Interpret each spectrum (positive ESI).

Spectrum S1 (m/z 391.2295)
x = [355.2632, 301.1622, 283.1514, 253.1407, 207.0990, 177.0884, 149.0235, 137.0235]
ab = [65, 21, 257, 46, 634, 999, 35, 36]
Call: [M+H]+ of Hexa(methoxymethyl)melamine (C15H30N6O6); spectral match. COCN(COC)c1nc(N(COC)COC)nc(N(COC)COC)n1. Belongs to Organic nitrogen compounds > Organonitrogen compounds. Elutes at 5.2 min.
Fragment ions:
- 177.0884 C7H9N6+
- 207.0990 C8H11N6O+ (C7H20O5 lost)
- 253.1407 C9H21N2O6+ (C6H10N4 lost)
- 301.1622 C11H21N6O4+ (C4H10O2 lost)

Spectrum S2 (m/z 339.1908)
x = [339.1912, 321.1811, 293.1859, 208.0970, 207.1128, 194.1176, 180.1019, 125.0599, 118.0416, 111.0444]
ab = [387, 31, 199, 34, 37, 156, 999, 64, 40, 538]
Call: Ion C17H27N2O5+, likely [M+H]+ of C17H26N2O5; structure open. Class: Carboxylic acids and derivatives. Estimated probability 0.90. Elutes at 5.1 min.
Fragment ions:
- 111.0444 C6H7O2+
- 125.0599 C7H9O2+
- 180.1019 C10H14NO2+ (C7H13NO3 lost)
- 194.1176 C11H16NO2+ (C6H11NO3 lost)
- 293.1859 C16H25N2O3+ (CH2O2 lost)
- 339.1912 C17H27N2O5+ precursor

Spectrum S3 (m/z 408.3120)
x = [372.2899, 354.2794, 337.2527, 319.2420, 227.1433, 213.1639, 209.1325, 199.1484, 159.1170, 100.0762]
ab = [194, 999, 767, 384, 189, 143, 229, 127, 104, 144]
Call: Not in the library, but it fragments like glycocholic acid (CC(CCC(=O)NCC(=O)O)C1CCC2C3C(O)CC4CC(O)CCC4(C)C3CC(O)C12C) offset by -58.0055 = -C2H2O2. Formula C24H41NO4, [M+H]+. Treat the relationship as a lead only. Elutes at 5.4 min.
Fragment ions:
- 100.0762 C5H10NO+
- 159.1170 C12H15+
- 199.1484 C15H19+
- 209.1325 C16H17+ (C8H25NO4 lost)
- 213.1639 C16H21+ (C8H21NO4 lost)
- 319.2420 C24H31+ (H11NO4 lost)
- 337.2527 C24H33O+ (H9NO3 lost)
- 354.2794 C24H36NO+ (3 H2O lost)
- 372.2899 C24H38NO2+ (2 H2O lost)

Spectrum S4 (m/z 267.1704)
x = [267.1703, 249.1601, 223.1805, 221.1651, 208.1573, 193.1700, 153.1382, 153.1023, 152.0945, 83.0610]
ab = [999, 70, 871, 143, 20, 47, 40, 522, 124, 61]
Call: Ion C14H23N2O3+, likely [M+H]+ of C14H22N2O3; structure open. Estimated probability 0.86. Elutes at 5.7 min.
Fragment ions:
- 83.0610 C4H7N2+ (C10H16O3 lost)
- 152.0945 C8H12N2O+•
- 153.1023 C8H13N2O+ (C6H10O2 lost)
- 153.1382 C9H17N2+ (C5H6O3 lost)
- 193.1700 C12H21N2+ (C2H2O3 lost)
- 221.1651 C13H21N2O+ (CH2O2 lost)
- 223.1805 C13H23N2O+ (CO2 lost)
- 249.1601 C14H21N2O2+ (H2O lost)
- 267.1703 C14H23N2O3+ precursor

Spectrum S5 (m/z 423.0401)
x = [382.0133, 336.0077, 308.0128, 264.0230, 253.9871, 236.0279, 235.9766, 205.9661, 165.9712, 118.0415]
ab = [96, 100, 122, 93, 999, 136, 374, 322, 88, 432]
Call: Not annotated. Elutes at 5.0 min.

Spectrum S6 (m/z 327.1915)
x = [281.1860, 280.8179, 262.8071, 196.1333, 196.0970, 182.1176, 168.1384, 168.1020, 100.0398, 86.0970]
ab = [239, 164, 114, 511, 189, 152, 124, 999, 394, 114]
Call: Ion C16H27N2O5+, likely [M+H]+ of C16H26N2O5; structure open. Estimated probability 0.87. Elutes at 5.1 min.
Fragment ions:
- 86.0970 C5H12N+
- 100.0398 C4H6NO2+
- 168.1020 C9H14NO2+ (C7H13NO3 lost)
- 168.1384 C10H18NO+ (C6H9NO4 lost)
- 182.1176 C10H16NO2+ (C6H11NO3 lost)
- 196.0970 C10H14NO3+ (C6H13NO2 lost)
- 196.1333 C11H18NO2+ (C5H9NO3 lost)
- 281.1860 C15H25N2O3+ (CH2O2 lost)

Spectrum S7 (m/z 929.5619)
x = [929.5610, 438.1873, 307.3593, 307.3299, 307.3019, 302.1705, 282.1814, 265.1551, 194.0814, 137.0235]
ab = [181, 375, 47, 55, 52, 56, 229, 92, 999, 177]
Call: Not annotated. Elutes at 5.7 min.

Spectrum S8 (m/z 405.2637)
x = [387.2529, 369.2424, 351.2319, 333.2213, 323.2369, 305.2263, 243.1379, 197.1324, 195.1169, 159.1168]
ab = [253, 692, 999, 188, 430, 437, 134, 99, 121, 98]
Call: 3a-7,12-diketo-cholanic-acid, C24H36O5, [M+H]+, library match (level 2). SMILES CC(CCC(=O)O)C1CCC2C3C(=O)CC4CC(O)CCC4(C)C3CC(=O)C12C. Class: Steroids and steroid derivatives. Elutes at 5.3 min.
Fragment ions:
- 159.1168 C12H15+
- 195.1169 C15H15+
- 197.1324 C15H17+
- 243.1379 C16H19O2+ (C8H18O3 lost)
- 305.2263 C23H29+ (CH8O5 lost)
- 323.2369 C23H31O+ (CH6O4 lost)
- 333.2213 C24H29O+ (H8O4 lost)
- 351.2319 C24H31O2+ (3 H2O lost)
- 369.2424 C24H33O3+ (2 H2O lost)
- 387.2529 C24H35O4+ (H2O lost)

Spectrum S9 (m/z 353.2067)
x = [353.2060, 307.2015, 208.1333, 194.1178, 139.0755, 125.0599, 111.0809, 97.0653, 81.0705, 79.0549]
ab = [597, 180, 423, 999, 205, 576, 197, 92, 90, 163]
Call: Ion formula C18H29N2O5+; adduct and structure open. Class: Carboxylic acids and derivatives. Estimated probability 0.99. Elutes at 5.4 min.
Fragment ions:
- 79.0549 C6H7+
- 81.0705 C6H9+
- 97.0653 C6H9O+
- 111.0809 C7H11O+
- 125.0599 C7H9O2+
- 139.0755 C8H11O2+
- 194.1178 C11H16NO2+ (C7H13NO3 lost)
- 208.1333 C12H18NO2+ (C6H11NO3 lost)
- 307.2015 C17H27N2O3+ (CH2O2 lost)
- 353.2060 C18H29N2O5+ precursor

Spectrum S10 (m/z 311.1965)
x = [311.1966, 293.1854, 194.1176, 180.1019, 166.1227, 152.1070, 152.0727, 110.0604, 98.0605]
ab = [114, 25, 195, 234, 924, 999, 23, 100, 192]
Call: Ion C16H27N2O4+, likely [M+H]+ of C16H26N2O4; structure open. Class: Carboxylic acids and derivatives. Estimated probability 0.81. Elutes at 4.7 min.
Fragment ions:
- 98.0605 C5H8NO+
- 110.0604 C6H8NO+
- 152.1070 C9H14NO+ (C7H13NO3 lost)
- 166.1227 C10H16NO+ (C6H11NO3 lost)
- 180.1019 C10H14NO2+ (C6H13NO2 lost)
- 194.1176 C11H16NO2+ (C5H11NO2 lost)
- 311.1966 C16H27N2O4+ precursor

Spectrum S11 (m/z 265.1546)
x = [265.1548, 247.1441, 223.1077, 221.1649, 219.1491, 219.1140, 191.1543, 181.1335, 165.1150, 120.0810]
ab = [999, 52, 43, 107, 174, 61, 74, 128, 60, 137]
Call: Ion formula C14H21N2O3+; adduct and structure open. Estimated probability 0.99. Elutes at 4.7 min.
Fragment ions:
- 120.0810 C8H10N+ (C6H11NO3 lost)
- 165.1150 C10H15NO+•
- 181.1335 C10H17N2O+ (C4H4O2 lost)
- 191.1543 C12H19N2+ (C2H2O3 lost)
- 219.1140 C12H15N2O2+ (C2H6O lost)
- 219.1491 C13H19N2O+ (CH2O2 lost)
- 221.1649 C13H21N2O+ (CO2 lost)
- 223.1077 C11H15N2O3+ (C3H6 lost)
- 247.1441 C14H19N2O2+ (H2O lost)
- 265.1548 C14H21N2O3+ precursor

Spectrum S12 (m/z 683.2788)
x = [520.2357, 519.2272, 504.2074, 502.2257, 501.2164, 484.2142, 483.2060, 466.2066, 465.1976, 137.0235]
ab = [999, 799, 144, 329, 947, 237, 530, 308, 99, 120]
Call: Unassigned. Elutes at 5.4 min.

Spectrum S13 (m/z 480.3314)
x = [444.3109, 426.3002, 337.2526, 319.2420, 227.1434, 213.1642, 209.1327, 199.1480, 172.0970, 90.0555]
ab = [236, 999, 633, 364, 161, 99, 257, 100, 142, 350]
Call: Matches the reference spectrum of Ala-CA. Formula C27H45NO6, ion [M+H]+, structure CC(NC(=O)CCC(C)C1CCC2C3C(O)CC4CC(O)CCC4(C)C3CC(O)C12C)C(=O)O. Elutes at 5.6 min.
Fragment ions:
- 90.0555 C3H8NO2+
- 172.0970 C8H14NO3+ from *C(C)CCC(=O)NC(C)C(=O)O
- 199.1480 C15H19+
- 209.1327 C16H17+
- 213.1642 C16H21+
- 227.1434 C16H19O+
- 319.2420 C24H31+ (C3H15NO6 lost)
- 337.2526 C24H33O+ (C3H13NO5 lost)
- 426.3002 C27H40NO3+ (3 H2O lost)
- 444.3109 C27H42NO4+ (2 H2O lost)

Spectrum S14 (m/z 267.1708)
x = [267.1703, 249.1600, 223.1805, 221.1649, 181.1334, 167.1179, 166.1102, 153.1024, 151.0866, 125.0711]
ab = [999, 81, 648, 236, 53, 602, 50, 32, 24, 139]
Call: Ion formula C14H23N2O3+; adduct and structure open. Class: Diazines. Estimated probability 0.99. Elutes at 5.2 min.
Fragment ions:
- 125.0711 C6H9N2O+ (C8H14O2 lost)
- 153.1024 C8H13N2O+ (C6H10O2 lost)
- 167.1179 C9H15N2O+ (C5H8O2 lost)
- 181.1334 C10H17N2O+ (C4H6O2 lost)
- 221.1649 C13H21N2O+ (CH2O2 lost)
- 223.1805 C13H23N2O+ (CO2 lost)
- 249.1600 C14H21N2O2+ (H2O lost)
- 267.1703 C14H23N2O3+ precursor

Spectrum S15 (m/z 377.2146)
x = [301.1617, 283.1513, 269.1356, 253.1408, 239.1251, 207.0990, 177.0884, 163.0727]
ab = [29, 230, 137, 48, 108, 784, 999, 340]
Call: Level 2: C14H28N6O6 | [M+H]+ | COCN(CO)c1nc(N(COC)COC)nc(N(COC)COC)n1. Elutes at 5.0 min.
Fragment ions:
- 163.0727 C6H7N6+
- 177.0884 C7H9N6+
- 207.0990 C8H11N6O+ (C6H18O5 lost)
- 239.1251 C8H19N2O6+ (C6H10N4 lost)
- 253.1408 C9H21N2O6+ (C5H8N4 lost)
- 283.1513 C11H19N6O3+ (C3H10O3 lost)
- 301.1617 C11H21N6O4+ (C3H8O2 lost)

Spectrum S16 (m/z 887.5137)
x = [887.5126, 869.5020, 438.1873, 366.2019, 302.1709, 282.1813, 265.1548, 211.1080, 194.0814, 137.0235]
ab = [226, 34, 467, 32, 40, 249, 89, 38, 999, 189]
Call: Unassigned. Elutes at 5.0 min.

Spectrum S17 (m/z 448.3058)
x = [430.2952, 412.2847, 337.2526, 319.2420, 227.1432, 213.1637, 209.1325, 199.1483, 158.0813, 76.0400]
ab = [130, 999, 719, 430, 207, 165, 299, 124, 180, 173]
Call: Ion formula C26H42NO5+; adduct and structure open. Class: Steroids and steroid derivatives. Estimated probability 1.00. Elutes at 5.3 min.
Fragment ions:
- 76.0400 C2H6NO2+
- 158.0813 C7H12NO3+
- 199.1483 C15H19+
- 209.1325 C16H17+
- 213.1637 C16H21+
- 227.1432 C16H19O+
- 319.2420 C24H31+ (C2H11NO5 lost)
- 337.2526 C24H33O+ (C2H9NO4 lost)
- 412.2847 C26H38NO3+ (2 H2O lost)
- 430.2952 C26H40NO4+ (H2O lost)

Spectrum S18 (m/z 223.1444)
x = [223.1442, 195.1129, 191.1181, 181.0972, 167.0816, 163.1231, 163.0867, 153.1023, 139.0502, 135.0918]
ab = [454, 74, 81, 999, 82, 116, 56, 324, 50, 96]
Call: Ion formula C12H19N2O2+; adduct and structure open. Estimated probability 0.99. Elutes at 4.9 min.
Fragment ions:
- 135.0918 C8H11N2+ (C4H8O2 lost)
- 139.0502 C6H7N2O2+ (C6H12 lost)
- 153.1023 C8H13N2O+ (C4H6O lost)
- 163.0867 C9H11N2O+ (C3H8O lost)
- 163.1231 C10H15N2+ (C2H4O2 lost)
- 167.0816 C8H11N2O2+ (C4H8 lost)
- 181.0972 C9H13N2O2+ (C3H6 lost)
- 191.1181 C11H15N2O+ (CH4O lost)
- 195.1129 C10H15N2O2+ (C2H4 lost)
- 223.1442 C12H19N2O2+ precursor

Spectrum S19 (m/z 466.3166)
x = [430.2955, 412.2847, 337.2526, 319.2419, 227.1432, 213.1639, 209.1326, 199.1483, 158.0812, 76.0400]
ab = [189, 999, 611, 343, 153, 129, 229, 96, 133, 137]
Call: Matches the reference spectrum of glycocholic acid. Formula C26H43NO6, ion [M+H]+, structure CC(CCC(=O)NCC(=O)O)C1CCC2C3C(O)CC4CC(O)CCC4(C)C3CC(O)C12C. (Lipids and lipid-like molecules > Steroids and steroid derivatives). Elutes at 5.4 min.
Fragment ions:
- 76.0400 C2H6NO2+
- 158.0812 C7H12NO3+ from *C(C)CCC(=O)NCC(=O)O
- 199.1483 C15H19+
- 209.1326 C16H17+
- 213.1639 C16H21+
- 227.1432 C16H19O+
- 319.2419 C24H31+ (C2H13NO6 lost)
- 337.2526 C24H33O+ (C2H11NO5 lost)
- 412.2847 C26H38NO3+ (3 H2O lost)
- 430.2955 C26H40NO4+ (2 H2O lost)

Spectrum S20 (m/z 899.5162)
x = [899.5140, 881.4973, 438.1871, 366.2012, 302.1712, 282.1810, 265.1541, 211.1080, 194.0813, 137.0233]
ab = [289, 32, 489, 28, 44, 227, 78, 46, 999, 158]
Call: No annotation. Elutes at 5.0 min.

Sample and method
Species: Alteromonas
Mass spectrometer: Q Exactive
Genotype: wild type
Method: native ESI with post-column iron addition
Extract: PPL SPE, acidified to pH 2
Medium: iron-free medium
Project: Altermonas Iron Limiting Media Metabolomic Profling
